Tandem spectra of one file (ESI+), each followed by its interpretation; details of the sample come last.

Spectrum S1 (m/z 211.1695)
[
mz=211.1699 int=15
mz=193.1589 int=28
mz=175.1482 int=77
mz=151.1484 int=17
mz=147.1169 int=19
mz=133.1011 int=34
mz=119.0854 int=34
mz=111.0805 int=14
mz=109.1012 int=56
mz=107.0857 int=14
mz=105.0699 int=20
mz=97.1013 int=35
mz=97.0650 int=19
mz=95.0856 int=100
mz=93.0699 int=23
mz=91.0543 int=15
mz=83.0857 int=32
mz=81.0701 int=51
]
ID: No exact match. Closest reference: 3-hydroxylauric acid, CCCCCCCCCC(O)CC(=O)O ([M+H-H2O]+ 199.1693), shifted by +12.0000 (+C). Ion formula C13H23O2+. The formula is firmer than the structure. RT 4.1 min.
Fragment ions: 81.0701 = C6H9+; 83.0857 = C6H11+; 91.0543 = C7H7+; 93.0699 = C7H9+; 95.0856 = C7H11+; 97.0650 = C6H9O+; 97.1013 = C7H13+; 105.0699 = C8H9+; 107.0857 = C8H11+; 109.1012 = C8H13+; 111.0805 = C7H11O+; 133.1011 = C10H13+ (C3H10O2 lost); 147.1169 = C11H15+ (C2H8O2 lost); 151.1484 = C11H19+ (C2H4O2 lost); 175.1482 = C13H19+ (2 H2O lost); 193.1589 = C13H21O+ (H2O lost); 211.1699 = C13H23O2+ (precursor)

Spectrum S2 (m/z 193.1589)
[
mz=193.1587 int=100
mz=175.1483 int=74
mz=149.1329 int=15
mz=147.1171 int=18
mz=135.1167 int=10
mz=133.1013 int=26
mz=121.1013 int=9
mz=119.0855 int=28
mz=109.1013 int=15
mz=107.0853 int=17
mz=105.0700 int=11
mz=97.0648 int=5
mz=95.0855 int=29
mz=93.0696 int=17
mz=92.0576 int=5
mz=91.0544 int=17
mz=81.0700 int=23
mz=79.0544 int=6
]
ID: The ion is C13H21O+. Possibly formed in the source. (p = 1.00) Possibly an in-source product of S1. RT 4.1 min.
Fragment ions: 79.0544 = C6H7+; 81.0700 = C6H9+; 91.0544 = C7H7+; 93.0696 = C7H9+; 95.0855 = C7H11+ (C6H10O lost); 97.0648 = C6H9O+ (C7H12 lost); 105.0700 = C8H9+ (C5H12O lost); 107.0853 = C8H11+ (C5H10O lost); 109.1013 = C8H13+ (C5H8O lost); 119.0855 = C9H11+ (C4H10O lost); 121.1013 = C9H13+ (C4H8O lost); 133.1013 = C10H13+ (C3H8O lost); 135.1167 = C10H15+ (C3H6O lost); 147.1171 = C11H15+ (C2H6O lost); 149.1329 = C11H17+ (C2H4O lost); 175.1483 = C13H19+ (H2O lost); 193.1587 = C13H21O+ (precursor)

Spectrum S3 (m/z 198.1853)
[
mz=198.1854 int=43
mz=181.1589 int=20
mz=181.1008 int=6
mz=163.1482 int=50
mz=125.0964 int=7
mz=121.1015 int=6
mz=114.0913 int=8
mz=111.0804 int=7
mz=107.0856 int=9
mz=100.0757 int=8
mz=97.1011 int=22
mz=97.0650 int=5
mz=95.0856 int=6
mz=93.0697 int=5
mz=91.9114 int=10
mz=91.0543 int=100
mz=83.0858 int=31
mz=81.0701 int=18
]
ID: The ion is C12H24NO+. (p = 0.99). RT 3.4 min.
Fragment ions: 81.0701 = C6H9+; 83.0858 = C6H11+; 91.0543 = C7H7+; 93.0697 = C7H9+; 95.0856 = C7H11+; 97.0650 = C6H9O+; 97.1011 = C7H13+; 100.0757 = C5H10NO+ (C7H14 lost); 107.0856 = C8H11+ (C4H13NO lost); 111.0804 = C7H11O+ (C5H13N lost); 114.0913 = C6H12NO+ (C6H12 lost); 121.1015 = C9H13+ (C3H11NO lost); 125.0964 = C8H13O+ (C4H11N lost); 163.1482 = C12H19+ (H2O + NH3 lost); 181.1589 = C12H21O+ (NH3 lost); 198.1854 = C12H24NO+ (precursor)

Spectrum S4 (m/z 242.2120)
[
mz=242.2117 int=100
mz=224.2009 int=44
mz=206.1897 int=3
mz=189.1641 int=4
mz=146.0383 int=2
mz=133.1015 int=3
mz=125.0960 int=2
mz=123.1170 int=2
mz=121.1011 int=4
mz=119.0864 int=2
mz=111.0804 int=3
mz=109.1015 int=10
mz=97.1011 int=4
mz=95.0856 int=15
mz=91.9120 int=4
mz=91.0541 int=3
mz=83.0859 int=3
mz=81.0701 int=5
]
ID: The ion is C14H28NO2+. (p = 0.99). RT 3.4 min.
Fragment ions: 81.0701 = C6H9+; 83.0859 = C6H11+; 91.0541 = C7H7+; 95.0856 = C7H11+; 97.1011 = C7H13+; 109.1015 = C8H13+; 111.0804 = C7H11O+; 119.0864 = C9H11+; 121.1011 = C9H13+; 123.1170 = C9H15+; 125.0960 = C8H13O+; 133.1015 = C10H13+; 189.1641 = C14H21+ (2 H2O + NH3 lost); 206.1897 = C14H24N+ (2 H2O lost); 224.2009 = C14H26NO+ (H2O lost); 242.2117 = C14H28NO2+ (precursor)

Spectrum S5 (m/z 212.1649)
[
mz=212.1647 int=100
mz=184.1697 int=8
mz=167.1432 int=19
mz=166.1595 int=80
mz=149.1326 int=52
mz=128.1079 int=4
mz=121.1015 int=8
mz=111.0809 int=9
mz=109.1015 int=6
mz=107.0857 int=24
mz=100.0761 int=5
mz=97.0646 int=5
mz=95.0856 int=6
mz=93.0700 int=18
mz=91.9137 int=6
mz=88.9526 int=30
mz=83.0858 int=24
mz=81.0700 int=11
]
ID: The ion is C12H22NO2+. (p = 1.00). RT 3.4 min.
Structure candidates, most likely first: 16% azacyclotridecane-2,13-dione, O=C1CCCCCCCCCCC(=O)N1 as [M+H]+; 9% 12-amino-12-oxododecanoic acid, NC(=O)CCCCCCCCCCC(=O)O as [M+H-H2O]+ (in silico); 75% not listed
Fragment ions: 81.0700 = C6H9+; 83.0858 = C6H11+; 93.0700 = C7H9+; 95.0856 = C7H11+; 97.0646 = C6H9O+; 100.0761 = C5H10NO+; 107.0857 = C8H11+; 109.1015 = C8H13+; 111.0809 = C7H11O+; 121.1015 = C9H13+ (C3H9NO2 lost); 128.1079 = C7H14NO+ (C5H8O lost); 149.1326 = C11H17+ (CH5NO2 lost); 166.1595 = C11H20N+ (CH2O2 lost); 167.1432 = C11H19O+ (CH3NO lost); 184.1697 = C11H22NO+ (CO lost); 212.1647 = C12H22NO2+ (precursor)

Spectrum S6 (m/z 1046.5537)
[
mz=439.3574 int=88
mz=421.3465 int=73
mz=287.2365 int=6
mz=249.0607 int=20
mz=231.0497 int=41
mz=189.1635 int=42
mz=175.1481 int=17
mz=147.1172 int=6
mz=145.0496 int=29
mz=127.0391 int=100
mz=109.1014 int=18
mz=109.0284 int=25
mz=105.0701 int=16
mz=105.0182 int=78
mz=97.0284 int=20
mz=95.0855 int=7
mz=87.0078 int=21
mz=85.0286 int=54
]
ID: C51H84NO21+; most likely C51H80O21 as [M+NH4]+. No structure assigned. (p = 0.99). RT 4.2 min.
Fragment ions: 85.0286 = C4H5O2+; 87.0078 = C3H3O3+; 95.0855 = C7H11+; 97.0284 = C5H5O2+; 105.0182 = C3H5O4+; 105.0701 = C8H9+; 109.0284 = C6H5O2+; 109.1014 = C8H13+; 127.0391 = C6H7O3+; 145.0496 = C6H9O4+; 147.1172 = C11H15+; 175.1481 = C13H19+; 189.1635 = C14H21+; 231.0497 = C9H11O7+; 249.0607 = C9H13O8+; 287.2365 = C20H31O+; 421.3465 = C30H45O+; 439.3574 = C30H47O2+

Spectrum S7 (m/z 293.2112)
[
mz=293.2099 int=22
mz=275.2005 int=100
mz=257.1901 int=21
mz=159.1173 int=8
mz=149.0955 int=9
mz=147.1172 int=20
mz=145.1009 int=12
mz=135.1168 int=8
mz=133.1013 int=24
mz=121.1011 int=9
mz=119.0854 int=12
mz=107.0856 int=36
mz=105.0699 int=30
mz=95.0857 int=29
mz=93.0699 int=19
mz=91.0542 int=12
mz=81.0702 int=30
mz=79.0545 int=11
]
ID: The ion is C18H29O3+. (p = 1.00). RT 3.6 min.
Fragment ions: 79.0545 = C6H7+; 81.0702 = C6H9+; 91.0542 = C7H7+; 93.0699 = C7H9+; 95.0857 = C7H11+; 105.0699 = C8H9+; 107.0856 = C8H11+; 119.0854 = C9H11+; 121.1011 = C9H13+; 133.1013 = C10H13+; 135.1168 = C10H15+; 145.1009 = C11H13+; 147.1172 = C11H15+; 149.0955 = C10H13O+; 159.1173 = C12H15+; 257.1901 = C18H25O+ (2 H2O lost); 275.2005 = C18H27O2+ (H2O lost); 293.2099 = C18H29O3+ (precursor)

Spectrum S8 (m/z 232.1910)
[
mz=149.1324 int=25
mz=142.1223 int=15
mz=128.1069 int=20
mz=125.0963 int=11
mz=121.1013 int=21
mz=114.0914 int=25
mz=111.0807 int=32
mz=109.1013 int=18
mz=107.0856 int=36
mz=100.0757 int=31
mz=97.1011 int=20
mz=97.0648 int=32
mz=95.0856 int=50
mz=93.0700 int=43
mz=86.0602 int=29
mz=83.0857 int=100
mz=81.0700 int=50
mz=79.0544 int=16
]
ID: The ion is C12H26NO3+. (p = 0.98). RT 3.8 min.
Fragment ions: 79.0544 = C6H7+; 81.0700 = C6H9+; 83.0857 = C6H11+; 86.0602 = C4H8NO+; 93.0700 = C7H9+; 95.0856 = C7H11+; 97.0648 = C6H9O+; 97.1011 = C7H13+; 100.0757 = C5H10NO+; 107.0856 = C8H11+; 109.1013 = C8H13+; 111.0807 = C7H11O+; 114.0914 = C6H12NO+; 121.1013 = C9H13+; 125.0963 = C8H13O+; 128.1069 = C7H14NO+; 142.1223 = C8H16NO+ (C4H10O2 lost); 149.1324 = C11H17+ (CH9NO3 lost)

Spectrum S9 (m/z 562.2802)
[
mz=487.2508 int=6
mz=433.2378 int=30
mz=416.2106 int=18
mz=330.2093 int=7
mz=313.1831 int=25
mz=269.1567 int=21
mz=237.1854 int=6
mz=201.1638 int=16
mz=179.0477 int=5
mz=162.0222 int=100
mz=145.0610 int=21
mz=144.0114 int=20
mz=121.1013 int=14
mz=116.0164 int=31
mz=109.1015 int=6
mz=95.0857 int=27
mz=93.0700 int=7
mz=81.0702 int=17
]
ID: C25H44N3O9S+; most likely C25H43N3O9S as [M+H]+. No structure assigned. Class: Carboxylic acids and derivatives. (p = 0.94). RT 3.3 min.
Fragment ions: 81.0702 = C6H9+; 93.0700 = C7H9+; 95.0857 = C7H11+; 109.1015 = C8H13+; 116.0164 = C4H6NOS+; 121.1013 = C9H13+; 144.0114 = C5H6NO2S+; 145.0610 = C5H9N2O3+; 162.0222 = C5H8NO3S+; 201.1638 = C15H21+; 237.1854 = C15H25O2+; 269.1567 = C15H25O2S+; 313.1831 = C17H29O3S+; 330.2093 = C17H32NO3S+; 416.2106 = C20H34NO6S+; 433.2378 = C20H37N2O6S+

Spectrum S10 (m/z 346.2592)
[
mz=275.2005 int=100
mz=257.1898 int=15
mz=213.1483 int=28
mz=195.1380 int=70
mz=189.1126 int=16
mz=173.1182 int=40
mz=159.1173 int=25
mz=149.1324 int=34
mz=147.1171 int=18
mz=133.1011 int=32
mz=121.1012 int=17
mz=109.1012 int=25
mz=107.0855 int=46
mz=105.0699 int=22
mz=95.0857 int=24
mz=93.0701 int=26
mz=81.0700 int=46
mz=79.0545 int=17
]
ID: C18H36NO5+; most likely C18H32O5 as [M+NH4]+. No structure assigned. Class: Fatty Acyls. (p = 0.98). RT 3.6 min.
Fragment ions: 79.0545 = C6H7+; 81.0700 = C6H9+; 93.0701 = C7H9+; 95.0857 = C7H11+; 105.0699 = C8H9+; 107.0855 = C8H11+; 109.1012 = C8H13+; 121.1012 = C9H13+; 133.1011 = C10H13+; 147.1171 = C11H15+; 149.1324 = C11H17+; 159.1173 = C12H15+; 173.1182 = C9H17O3+; 189.1126 = C9H17O4+; 213.1483 = C12H21O3+; 257.1898 = C18H25O+ (H11NO4 lost); 275.2005 = C18H27O2+ (H9NO3 lost)

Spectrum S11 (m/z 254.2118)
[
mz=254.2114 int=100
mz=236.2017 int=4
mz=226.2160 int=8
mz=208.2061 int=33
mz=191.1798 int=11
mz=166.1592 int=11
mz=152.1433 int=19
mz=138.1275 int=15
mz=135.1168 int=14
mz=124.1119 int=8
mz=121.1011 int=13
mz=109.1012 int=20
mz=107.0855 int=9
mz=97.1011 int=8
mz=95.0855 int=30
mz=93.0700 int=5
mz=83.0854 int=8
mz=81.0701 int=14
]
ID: The ion is C15H28NO2+. (p = 0.99). RT 4.3 min.
Fragment ions: 81.0701 = C6H9+; 83.0854 = C6H11+; 93.0700 = C7H9+; 95.0855 = C7H11+; 97.1011 = C7H13+; 107.0855 = C8H11+; 109.1012 = C8H13+; 121.1011 = C9H13+; 124.1119 = C8H14N+; 135.1168 = C10H15+; 138.1275 = C9H16N+; 152.1433 = C10H18N+; 166.1592 = C11H20N+ (C4H8O2 lost); 191.1798 = C14H23+ (CH5NO2 lost); 208.2061 = C14H26N+ (CH2O2 lost); 226.2160 = C14H28NO+ (CO lost); 236.2017 = C15H26NO+ (H2O lost); 254.2114 = C15H28NO2+ (precursor)

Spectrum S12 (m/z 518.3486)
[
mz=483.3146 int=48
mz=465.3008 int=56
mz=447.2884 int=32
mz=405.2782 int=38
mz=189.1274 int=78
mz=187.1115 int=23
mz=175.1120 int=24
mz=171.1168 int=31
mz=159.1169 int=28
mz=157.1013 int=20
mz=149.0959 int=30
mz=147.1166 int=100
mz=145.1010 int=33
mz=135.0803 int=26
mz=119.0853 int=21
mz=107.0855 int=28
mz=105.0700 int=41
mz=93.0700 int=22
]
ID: C30H48NO6+; most likely C30H44O6 as [M+NH4]+. No structure assigned. (p = 0.98). RT 4.3 min.
Structure candidates for C30H44O6 [M+NH4]+, most likely first: 26% CC(C)C=CC(=O)C(C)(O)C1C(O)CC2(C)C3CC=C4C(CC(O)C(=O)C4(C)C)C3(C)C(=O)CC12C; 74% not listed
Fragment ions: 93.0700 = C7H9+; 105.0700 = C8H9+; 107.0855 = C8H11+; 119.0853 = C9H11+; 135.0803 = C9H11O+; 145.1010 = C11H13+; 147.1166 = C11H15+; 149.0959 = C10H13O+; 157.1013 = C12H13+; 159.1169 = C12H15+; 171.1168 = C13H15+; 175.1120 = C12H15O+; 187.1115 = C13H15O+; 189.1274 = C13H17O+; 405.2782 = C28H37O2+; 447.2884 = C30H39O3+ (H9NO3 lost); 465.3008 = C30H41O4+ (2 H2O + NH3 lost)

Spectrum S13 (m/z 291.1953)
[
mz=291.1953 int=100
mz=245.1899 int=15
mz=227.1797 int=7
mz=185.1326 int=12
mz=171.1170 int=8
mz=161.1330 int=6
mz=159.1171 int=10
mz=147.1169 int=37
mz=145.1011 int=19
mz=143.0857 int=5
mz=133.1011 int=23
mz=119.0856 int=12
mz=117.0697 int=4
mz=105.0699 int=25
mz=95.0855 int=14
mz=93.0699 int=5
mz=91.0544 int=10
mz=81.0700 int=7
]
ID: The ion is C18H27O3+. (p = 1.00). RT 3.4 min.
Fragment ions: 81.0700 = C6H9+; 91.0544 = C7H7+; 93.0699 = C7H9+; 95.0855 = C7H11+; 105.0699 = C8H9+; 117.0697 = C9H9+; 119.0856 = C9H11+; 133.1011 = C10H13+; 143.0857 = C11H11+; 145.1011 = C11H13+; 147.1169 = C11H15+; 159.1171 = C12H15+; 161.1330 = C12H17+; 171.1170 = C13H15+; 185.1326 = C14H17+; 227.1797 = C17H23+ (CH2O2 + H2O lost); 245.1899 = C17H25O+ (CH2O2 lost); 291.1953 = C18H27O3+ (precursor)

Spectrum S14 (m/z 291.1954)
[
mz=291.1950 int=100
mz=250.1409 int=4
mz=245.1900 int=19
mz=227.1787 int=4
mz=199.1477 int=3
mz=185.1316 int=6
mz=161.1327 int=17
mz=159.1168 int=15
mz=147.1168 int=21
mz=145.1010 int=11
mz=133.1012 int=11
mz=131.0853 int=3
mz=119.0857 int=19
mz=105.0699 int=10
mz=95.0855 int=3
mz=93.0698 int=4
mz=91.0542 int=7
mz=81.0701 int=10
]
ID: Level 3: related to the [M+H]+ ion of 2-[(2R,8S,8aR)-8,8a-dimethyl-2,3,5,6,7,8-hexahydro-1H-naphthalen-2-yl]prop-2-enoic acid, C=C(C(=O)O)C1CC=C2CCCC(C)C2(C)C1, with +C3H4O (+56.0262 Da). Likely C18H26O3, observed as [M+H]+. The scaffold is a hypothesis. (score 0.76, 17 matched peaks). RT 3.8 min.
Fragment ions: 81.0701 = C6H9+; 91.0542 = C7H7+; 93.0698 = C7H9+; 95.0855 = C7H11+; 105.0699 = C8H9+; 119.0857 = C9H11+; 131.0853 = C10H11+; 133.1012 = C10H13+; 145.1010 = C11H13+; 147.1168 = C11H15+; 159.1168 = C12H15+; 161.1327 = C12H17+; 199.1477 = C15H19+ (C3H8O3 lost); 245.1900 = C17H25O+ (CH2O2 lost); 291.1950 = C18H27O3+ (precursor)

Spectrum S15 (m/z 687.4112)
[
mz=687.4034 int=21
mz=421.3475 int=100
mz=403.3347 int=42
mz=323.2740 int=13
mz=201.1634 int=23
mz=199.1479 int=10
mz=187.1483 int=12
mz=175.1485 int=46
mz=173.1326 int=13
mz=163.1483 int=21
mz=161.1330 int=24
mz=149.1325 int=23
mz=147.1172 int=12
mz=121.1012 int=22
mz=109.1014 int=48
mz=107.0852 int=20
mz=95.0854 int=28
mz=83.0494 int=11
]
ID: The ion is C39H59O10+. (p = 0.94). RT 4.1 min.
Fragment ions: 83.0494 = C5H7O+; 95.0854 = C7H11+; 107.0852 = C8H11+; 109.1014 = C8H13+; 121.1012 = C9H13+; 147.1172 = C11H15+; 149.1325 = C11H17+; 161.1330 = C12H17+; 163.1483 = C12H19+; 173.1326 = C13H17+; 175.1485 = C13H19+; 187.1483 = C14H19+; 199.1479 = C15H19+; 201.1634 = C15H21+; 323.2740 = C24H35+; 403.3347 = C30H43+; 421.3475 = C30H45O+; 687.4034 = C39H59O10+ (precursor)

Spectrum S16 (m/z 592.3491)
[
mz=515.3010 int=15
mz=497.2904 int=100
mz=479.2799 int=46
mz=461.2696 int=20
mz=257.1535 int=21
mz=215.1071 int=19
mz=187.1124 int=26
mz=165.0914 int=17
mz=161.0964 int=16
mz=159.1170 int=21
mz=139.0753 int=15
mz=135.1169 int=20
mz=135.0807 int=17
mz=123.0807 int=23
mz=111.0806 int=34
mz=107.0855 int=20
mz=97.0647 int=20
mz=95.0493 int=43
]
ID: C32H50NO9+; most likely C32H46O9 as [M+NH4]+. No structure assigned. (p = 0.99). RT 3.4 min.
Structure candidates for C32H46O9 [M+NH4]+, most likely first: 43% Cucurbitacin A, CC(=O)OC(C)(C)C=CC(=O)C(C)(O)C1C(O)CC2(C)C3CC=C4C(CC(O)C(=O)C4(C)C)C3(CO)C(=O)CC12C; 19% CC(=O)OC(C)(C)C=CC(=O)C(C)(O)C1C(O)CC2(C)C3C(O)C=C4C(CC(=O)C(O)C4(C)C)C3(C)C(=O)CC12C; 5% CC(=O)OC(C)(C)C(O)CC(=O)C(C)(O)C1C(O)CC2(C)C3CC=C4C(C=C(O)C(=O)C4(C)C)C3(C)C(=O)CC12C; 33% not listed
Fragment ions: 95.0493 = C6H7O+; 97.0647 = C6H9O+; 107.0855 = C8H11+; 111.0806 = C7H11O+; 123.0807 = C8H11O+; 135.0807 = C9H11O+; 135.1169 = C10H15+; 139.0753 = C8H11O2+; 159.1170 = C12H15+; 161.0964 = C11H13O+; 165.0914 = C10H13O2+; 187.1124 = C13H15O+; 215.1071 = C14H15O2+; 257.1535 = C17H21O2+; 461.2696 = C30H37O4+; 479.2799 = C30H39O5+; 497.2904 = C30H41O6+ (C2H9NO3 lost); 515.3010 = C30H43O7+ (C2H7NO2 lost)

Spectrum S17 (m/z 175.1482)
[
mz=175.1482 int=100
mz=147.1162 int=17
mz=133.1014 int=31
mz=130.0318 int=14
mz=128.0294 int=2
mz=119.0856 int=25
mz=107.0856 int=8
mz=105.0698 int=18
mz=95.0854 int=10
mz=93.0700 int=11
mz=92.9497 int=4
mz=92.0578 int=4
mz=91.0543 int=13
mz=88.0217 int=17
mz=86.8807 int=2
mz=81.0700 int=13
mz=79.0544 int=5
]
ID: The ion is C13H19+. (p = 1.00) Co-elutes with S15, which gives this ion as a fragment: possibly formed in the source. RT 4.1 min.
Fragment ions: 79.0544 = C6H7+ (C7H12 lost); 81.0700 = C6H9+ (C7H10 lost); 91.0543 = C7H7+ (C6H12 lost); 93.0700 = C7H9+ (C6H10 lost); 95.0854 = C7H11+ (C6H8 lost); 105.0698 = C8H9+ (C5H10 lost); 107.0856 = C8H11+ (C5H8 lost); 119.0856 = C9H11+ (C4H8 lost); 133.1014 = C10H13+ (C3H6 lost); 147.1162 = C11H15+ (C2H4 lost); 175.1482 = C13H19+ (precursor)

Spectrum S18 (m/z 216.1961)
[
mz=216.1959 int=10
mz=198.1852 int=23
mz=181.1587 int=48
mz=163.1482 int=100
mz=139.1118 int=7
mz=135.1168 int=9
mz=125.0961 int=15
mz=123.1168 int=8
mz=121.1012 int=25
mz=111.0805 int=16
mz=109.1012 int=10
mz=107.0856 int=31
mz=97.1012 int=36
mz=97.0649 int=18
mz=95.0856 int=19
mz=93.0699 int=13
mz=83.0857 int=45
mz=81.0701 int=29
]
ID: The ion is C12H26NO2+. (p = 1.00). RT 3.4 min.
Fragment ions: 81.0701 = C6H9+; 83.0857 = C6H11+; 93.0699 = C7H9+; 95.0856 = C7H11+; 97.0649 = C6H9O+; 97.1012 = C7H13+; 107.0856 = C8H11+; 109.1012 = C8H13+; 111.0805 = C7H11O+; 121.1012 = C9H13+ (C3H13NO2 lost); 123.1168 = C9H15+ (C3H11NO2 lost); 135.1168 = C10H15+ (C2H11NO2 lost); 139.1118 = C9H15O+ (C3H11NO lost); 163.1482 = C12H19+ (2 H2O + NH3 lost); 181.1587 = C12H21O+ (H2O + NH3 lost); 198.1852 = C12H24NO+ (H2O lost); 216.1959 = C12H26NO2+ (precursor)

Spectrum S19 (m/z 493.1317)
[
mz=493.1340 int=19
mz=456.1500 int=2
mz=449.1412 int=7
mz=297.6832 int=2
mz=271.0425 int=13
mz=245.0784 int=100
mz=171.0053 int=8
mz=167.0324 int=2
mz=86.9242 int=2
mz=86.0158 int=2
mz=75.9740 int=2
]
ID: C21H26NaO12+; most likely C21H26O12 as [M+Na]+. No structure assigned. (p = 0.99). RT 3.5 min.
Structure candidates for C21H26O12 [M+Na]+, most likely first: 14% CCCCOC(=O)c1ccccc1C(=O)OC1OC(COC(=O)CC(=O)O)C(O)C(O)C1O (in silico); 86% not listed
Fragment ions: 245.0784 = C12H14NaO4+; 271.0425 = C9H12NaO8+; 449.1412 = C20H26NaO10+ (CO2 lost); 493.1340 = C21H26NaO12+ (precursor)

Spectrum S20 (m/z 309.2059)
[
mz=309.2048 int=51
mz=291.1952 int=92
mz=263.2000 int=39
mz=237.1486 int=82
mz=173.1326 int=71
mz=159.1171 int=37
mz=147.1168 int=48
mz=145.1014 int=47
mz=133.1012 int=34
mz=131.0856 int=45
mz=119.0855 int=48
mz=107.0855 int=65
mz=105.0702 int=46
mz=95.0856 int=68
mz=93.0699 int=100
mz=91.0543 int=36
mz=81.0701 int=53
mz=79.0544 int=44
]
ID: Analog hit: FA 18:2;O3 | [M+H-2H2O]+ | delta +15.9949 | +O. Ion formula C18H29O4+. The link is tentative. RT 3.8 min.
Fragment ions: 79.0544 = C6H7+; 81.0701 = C6H9+; 91.0543 = C7H7+; 93.0699 = C7H9+; 95.0856 = C7H11+; 105.0702 = C8H9+; 107.0855 = C8H11+; 119.0855 = C9H11+; 131.0856 = C10H11+; 133.1012 = C10H13+; 145.1014 = C11H13+; 147.1168 = C11H15+; 159.1171 = C12H15+; 173.1326 = C13H17+; 263.2000 = C17H27O2+ (CH2O2 lost); 291.1952 = C18H27O3+ (H2O lost); 309.2048 = C18H29O4+ (precursor)

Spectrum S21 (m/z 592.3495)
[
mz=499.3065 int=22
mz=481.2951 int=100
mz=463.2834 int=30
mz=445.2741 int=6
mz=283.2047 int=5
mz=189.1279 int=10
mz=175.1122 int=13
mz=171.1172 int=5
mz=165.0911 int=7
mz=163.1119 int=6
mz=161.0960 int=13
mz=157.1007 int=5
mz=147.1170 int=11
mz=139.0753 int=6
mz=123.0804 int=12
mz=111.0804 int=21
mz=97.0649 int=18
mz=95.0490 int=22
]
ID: C32H50NO9+; most likely C32H46O9 as [M+NH4]+. No structure assigned. (p = 0.91). RT 3.8 min.
Structure candidates for C32H46O9 [M+NH4]+, most likely first: 6% Cucurbitacin A, CC(=O)OC(C)(C)C=CC(=O)C(C)(O)C1C(O)CC2(C)C3CC=C4C(CC(O)C(=O)C4(C)C)C3(CO)C(=O)CC12C; 4% CC(C)(C=CC(=O)C(C)(O)C1C(O)CC2(C)C3CC=C4C(CC(O)C(=O)C4(C)C)C3(C)C(=O)CC12C)OC(=O)CO (in silico); 90% not listed
Fragment ions: 95.0490 = C6H7O+; 97.0649 = C6H9O+; 111.0804 = C7H11O+; 123.0804 = C8H11O+; 139.0753 = C8H11O2+; 147.1170 = C11H15+; 157.1007 = C12H13+; 161.0960 = C11H13O+; 163.1119 = C11H15O+; 165.0911 = C10H13O2+; 171.1172 = C13H15+; 175.1122 = C12H15O+; 189.1279 = C13H17O+; 283.2047 = C20H27O+; 445.2741 = C30H37O3+; 463.2834 = C30H39O4+; 481.2951 = C30H41O5+; 499.3065 = C30H43O6+ (C2H7NO3 lost)

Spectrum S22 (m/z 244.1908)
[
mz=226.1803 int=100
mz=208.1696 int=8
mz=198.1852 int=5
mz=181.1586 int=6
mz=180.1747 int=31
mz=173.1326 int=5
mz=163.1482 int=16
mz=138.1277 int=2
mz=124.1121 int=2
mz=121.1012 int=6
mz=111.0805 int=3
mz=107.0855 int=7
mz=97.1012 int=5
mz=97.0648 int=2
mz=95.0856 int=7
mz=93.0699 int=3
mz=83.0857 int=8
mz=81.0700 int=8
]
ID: C13H26NO3+; most likely C13H25NO3 as [M+H]+. No structure assigned. (p = 0.99). RT 3.7 min.
Structure candidates for C13H25NO3 [M+H]+, most likely first: 21% 13-amino-13-oxotridecanoic acid, NC(=O)CCCCCCCCCCCC(=O)O (in silico); 79% not listed
Fragment ions: 81.0700 = C6H9+; 83.0857 = C6H11+; 95.0856 = C7H11+; 97.1012 = C7H13+; 107.0855 = C8H11+; 121.1012 = C9H13+; 163.1482 = C12H19+ (CH7NO3 lost); 173.1326 = C13H17+ (H9NO3 lost); 180.1747 = C12H22N+ (CH2O2 + H2O lost); 181.1586 = C12H21O+ (CH5NO2 lost); 198.1852 = C12H24NO+ (CH2O2 lost); 208.1696 = C13H22NO+ (2 H2O lost); 226.1803 = C13H24NO2+ (H2O lost)

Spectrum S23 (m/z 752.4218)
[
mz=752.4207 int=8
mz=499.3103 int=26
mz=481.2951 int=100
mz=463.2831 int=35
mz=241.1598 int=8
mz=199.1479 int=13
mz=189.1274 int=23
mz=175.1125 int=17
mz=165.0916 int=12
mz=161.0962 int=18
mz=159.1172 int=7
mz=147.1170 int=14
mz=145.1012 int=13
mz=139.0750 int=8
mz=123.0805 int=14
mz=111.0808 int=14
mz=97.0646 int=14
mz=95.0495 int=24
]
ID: C39H62NO13+; most likely C39H58O13 as [M+NH4]+. No structure assigned. (p = 0.91). RT 3.7 min.
Fragment ions: 95.0495 = C6H7O+; 97.0646 = C6H9O+; 111.0808 = C7H11O+; 123.0805 = C8H11O+; 139.0750 = C8H11O2+; 145.1012 = C11H13+; 147.1170 = C11H15+; 159.1172 = C12H15+; 161.0962 = C11H13O+; 165.0916 = C10H13O2+; 175.1125 = C12H15O+; 189.1274 = C13H17O+; 199.1479 = C15H19+; 241.1598 = C17H21O+; 481.2951 = C30H41O5+; 499.3103 = C23H47O11+; 752.4207 = C39H62NO13+ (precursor)

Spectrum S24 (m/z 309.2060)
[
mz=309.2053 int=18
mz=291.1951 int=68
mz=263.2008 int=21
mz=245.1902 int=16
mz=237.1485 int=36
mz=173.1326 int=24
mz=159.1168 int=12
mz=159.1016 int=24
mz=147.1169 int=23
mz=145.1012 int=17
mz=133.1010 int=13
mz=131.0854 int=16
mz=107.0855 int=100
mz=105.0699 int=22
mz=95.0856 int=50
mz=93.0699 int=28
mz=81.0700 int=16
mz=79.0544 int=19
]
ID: The ion is C18H29O4+. (p = 0.98). RT 3.4 min.
Fragment ions: 79.0544 = C6H7+; 81.0700 = C6H9+; 93.0699 = C7H9+; 95.0856 = C7H11+; 105.0699 = C8H9+; 107.0855 = C8H11+; 131.0854 = C10H11+; 133.1010 = C10H13+; 145.1012 = C11H13+; 147.1169 = C11H15+; 159.1016 = C8H15O3+; 159.1168 = C12H15+; 173.1326 = C13H17+; 237.1485 = C14H21O3+ (C4H8O lost); 245.1902 = C17H25O+ (CH2O2 + H2O lost); 263.2008 = C17H27O2+ (CH2O2 lost); 291.1951 = C18H27O3+ (H2O lost); 309.2053 = C18H29O4+ (precursor)

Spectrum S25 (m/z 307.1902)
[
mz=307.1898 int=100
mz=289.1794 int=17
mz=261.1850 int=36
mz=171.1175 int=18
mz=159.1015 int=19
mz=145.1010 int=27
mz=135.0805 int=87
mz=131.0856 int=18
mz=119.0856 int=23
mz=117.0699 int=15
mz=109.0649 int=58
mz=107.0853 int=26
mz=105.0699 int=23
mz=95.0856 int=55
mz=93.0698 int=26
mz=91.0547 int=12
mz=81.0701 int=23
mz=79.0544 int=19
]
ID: The ion is C18H27O4+. (p = 0.99). RT 3.6 min.
Fragment ions: 79.0544 = C6H7+; 81.0701 = C6H9+; 91.0547 = C7H7+; 93.0698 = C7H9+; 95.0856 = C7H11+; 105.0699 = C8H9+; 107.0853 = C8H11+; 109.0649 = C7H9O+; 117.0699 = C9H9+; 119.0856 = C9H11+; 131.0856 = C10H11+; 135.0805 = C9H11O+; 145.1010 = C11H13+; 159.1015 = C8H15O3+; 171.1175 = C13H15+; 261.1850 = C17H25O2+ (CH2O2 lost); 289.1794 = C18H25O3+ (H2O lost); 307.1898 = C18H27O4+ (precursor)

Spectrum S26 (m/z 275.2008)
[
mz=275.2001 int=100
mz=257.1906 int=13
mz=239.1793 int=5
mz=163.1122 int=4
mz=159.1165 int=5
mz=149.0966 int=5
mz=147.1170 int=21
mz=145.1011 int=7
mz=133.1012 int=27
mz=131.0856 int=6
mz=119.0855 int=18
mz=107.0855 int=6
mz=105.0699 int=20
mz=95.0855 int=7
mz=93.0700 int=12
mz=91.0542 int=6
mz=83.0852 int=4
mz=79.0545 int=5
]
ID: The ion is C18H27O2+. Class: Fatty Acyls. (p = 1.00). RT 3.5 min.
Fragment ions: 79.0545 = C6H7+; 83.0852 = C6H11+; 91.0542 = C7H7+; 93.0700 = C7H9+; 95.0855 = C7H11+; 105.0699 = C8H9+; 107.0855 = C8H11+; 119.0855 = C9H11+; 131.0856 = C10H11+; 133.1012 = C10H13+; 145.1011 = C11H13+; 147.1170 = C11H15+; 149.0966 = C10H13O+; 159.1165 = C12H15+; 163.1122 = C11H15O+; 239.1793 = C18H23+ (2 H2O lost); 257.1906 = C18H25O+ (H2O lost); 275.2001 = C18H27O2+ (precursor)

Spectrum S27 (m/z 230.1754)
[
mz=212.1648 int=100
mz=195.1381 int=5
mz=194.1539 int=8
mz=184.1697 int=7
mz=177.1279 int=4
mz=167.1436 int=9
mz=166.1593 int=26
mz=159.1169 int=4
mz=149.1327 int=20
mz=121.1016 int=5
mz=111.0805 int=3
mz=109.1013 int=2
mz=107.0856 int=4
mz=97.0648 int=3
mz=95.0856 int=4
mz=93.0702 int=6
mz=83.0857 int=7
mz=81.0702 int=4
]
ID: C12H24NO3+; most likely C12H23NO3 as [M+H]+. No structure assigned. (p = 0.98). RT 3.4 min.
Structure candidates for C12H23NO3 [M+H]+, most likely first: 21% 12-amino-12-oxododecanoic acid, NC(=O)CCCCCCCCCCC(=O)O (in silico); 79% not listed
Fragment ions: 83.0857 = C6H11+; 93.0702 = C7H9+; 107.0856 = C8H11+; 121.1016 = C9H13+; 149.1327 = C11H17+ (CH7NO3 lost); 166.1593 = C11H20N+ (CH2O2 + H2O lost); 167.1436 = C11H19O+ (CH5NO2 lost); 184.1697 = C11H22NO+ (CH2O2 lost); 194.1539 = C12H20NO+ (2 H2O lost); 195.1381 = C12H19O2+ (H2O + NH3 lost); 212.1648 = C12H22NO2+ (H2O lost)

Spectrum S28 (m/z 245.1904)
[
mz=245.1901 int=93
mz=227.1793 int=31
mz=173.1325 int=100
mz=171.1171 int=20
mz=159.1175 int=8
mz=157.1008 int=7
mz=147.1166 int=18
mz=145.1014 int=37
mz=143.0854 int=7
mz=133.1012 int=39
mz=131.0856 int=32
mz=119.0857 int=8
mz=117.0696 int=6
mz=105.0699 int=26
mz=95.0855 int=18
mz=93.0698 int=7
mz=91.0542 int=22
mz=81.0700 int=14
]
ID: The ion is C17H25O+. (p = 0.93). RT 4.1 min.
Fragment ions: 81.0700 = C6H9+; 91.0542 = C7H7+; 93.0698 = C7H9+; 95.0855 = C7H11+; 105.0699 = C8H9+; 117.0696 = C9H9+; 119.0857 = C9H11+; 131.0856 = C10H11+; 133.1012 = C10H13+; 143.0854 = C11H11+; 145.1014 = C11H13+; 147.1166 = C11H15+ (C6H10O lost); 157.1008 = C12H13+ (C5H12O lost); 159.1175 = C12H15+ (C5H10O lost); 171.1171 = C13H15+ (C4H10O lost); 173.1325 = C13H17+ (C4H8O lost); 227.1793 = C17H23+ (H2O lost); 245.1901 = C17H25O+ (precursor)

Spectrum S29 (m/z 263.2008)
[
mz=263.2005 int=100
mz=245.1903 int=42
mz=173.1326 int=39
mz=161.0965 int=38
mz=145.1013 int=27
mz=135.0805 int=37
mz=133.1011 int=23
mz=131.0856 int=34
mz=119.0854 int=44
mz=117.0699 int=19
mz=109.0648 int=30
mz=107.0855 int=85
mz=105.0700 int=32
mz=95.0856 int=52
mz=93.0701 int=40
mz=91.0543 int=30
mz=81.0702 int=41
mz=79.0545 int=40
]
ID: The ion is C17H27O2+. (p = 1.00). RT 4.0 min.
Fragment ions: 79.0545 = C6H7+; 81.0702 = C6H9+; 91.0543 = C7H7+; 93.0701 = C7H9+; 95.0856 = C7H11+; 105.0700 = C8H9+; 107.0855 = C8H11+; 109.0648 = C7H9O+; 117.0699 = C9H9+; 119.0854 = C9H11+; 131.0856 = C10H11+; 133.1011 = C10H13+; 135.0805 = C9H11O+; 145.1013 = C11H13+; 161.0965 = C11H13O+; 173.1326 = C13H17+ (C4H10O2 lost); 245.1903 = C17H25O+ (H2O lost); 263.2005 = C17H27O2+ (precursor)

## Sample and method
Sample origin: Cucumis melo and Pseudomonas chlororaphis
Acquired on: Q Exactive
Study design: Melon (Cucumis melo) seeds were inoculated with Bacillus and Pseudomonas strains and the roots sampled after 5 days to study promotion of seed germination. Wild-type, biosynthetic and biofilm mutant strains and a triple mutant were compared with uninoculated controls along root positions.
Preparation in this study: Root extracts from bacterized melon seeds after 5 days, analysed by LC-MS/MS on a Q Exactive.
Setting: root position: mitad
Strain: 3610
Material: seed root
Time: 5 days
Dataset: Bacterized roots 3
Accession: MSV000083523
